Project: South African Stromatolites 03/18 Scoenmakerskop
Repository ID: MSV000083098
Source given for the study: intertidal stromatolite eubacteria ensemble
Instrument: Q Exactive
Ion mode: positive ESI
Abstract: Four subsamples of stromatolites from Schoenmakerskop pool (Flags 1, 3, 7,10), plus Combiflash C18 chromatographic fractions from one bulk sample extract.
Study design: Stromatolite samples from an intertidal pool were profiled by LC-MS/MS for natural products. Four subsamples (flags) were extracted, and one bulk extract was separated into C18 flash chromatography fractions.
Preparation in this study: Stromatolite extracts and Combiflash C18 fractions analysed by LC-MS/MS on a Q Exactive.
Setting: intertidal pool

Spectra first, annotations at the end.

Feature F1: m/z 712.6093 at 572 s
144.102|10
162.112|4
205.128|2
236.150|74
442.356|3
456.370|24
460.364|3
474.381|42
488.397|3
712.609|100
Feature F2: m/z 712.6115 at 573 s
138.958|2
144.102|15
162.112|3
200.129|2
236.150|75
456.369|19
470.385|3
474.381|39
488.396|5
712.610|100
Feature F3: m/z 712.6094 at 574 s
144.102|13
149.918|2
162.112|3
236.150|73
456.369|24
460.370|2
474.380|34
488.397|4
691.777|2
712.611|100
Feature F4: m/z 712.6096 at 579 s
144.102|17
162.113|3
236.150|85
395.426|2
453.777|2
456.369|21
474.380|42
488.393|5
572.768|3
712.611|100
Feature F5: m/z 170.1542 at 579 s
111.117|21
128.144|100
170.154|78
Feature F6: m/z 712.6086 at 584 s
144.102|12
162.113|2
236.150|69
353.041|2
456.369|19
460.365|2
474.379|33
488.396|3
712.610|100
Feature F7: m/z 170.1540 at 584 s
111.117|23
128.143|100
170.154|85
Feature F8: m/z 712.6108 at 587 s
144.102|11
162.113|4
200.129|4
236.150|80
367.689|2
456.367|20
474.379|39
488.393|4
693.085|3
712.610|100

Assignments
F1 (712.6093): Lipid: DGTS 32:0 (C42H81NO7, [M+H]+). Only the total of carbons and double bonds is known.
F2 (712.6115): DGTS 32:0, C42H81NO7, [M+H]+; DGTS or DGTA betaine lipid by its class-specific fragments. Only the total of carbons and double bonds is known.
F3 (712.6094): DGTS or DGTA betaine lipid; DGTS 32:0; C42H81NO7; [M+H]+.
F4 (712.6096): Fragments are those of a DGTS or DGTA betaine lipid. Mass fits DGTS 32:0, C42H81NO7, as [M+H]+. Sum composition; the individual chains are not resolved.
F5 (170.1542): Ion C10H20NO+, likely [M+H]+ of C10H19NO; structure open.
Structure candidates for C10H19NO [M+H]+, most likely first: 0.15 1-(azonan-1-yl)ethanone, CC(=O)N1CCCCCCCC1 | 0.85 none of these
F6 (712.6086): Fragments are those of a DGTS or DGTA betaine lipid. Mass fits DGTS 32:0, C42H81NO7, as [M+H]+. Sum composition; the individual chains are not resolved.
F7 (170.1540): Ion C10H20NO+, likely [M+H]+ of C10H19NO; structure open.
F8 (712.6108): Main product ions: 474.379 C26H52NO6+, 236.150 C10H22NO5+, 144.102 C7H14NO2+. Fragments are those of a DGTS or DGTA betaine lipid. Mass fits DGTS 32:0, C42H81NO7, as [M+H]+.
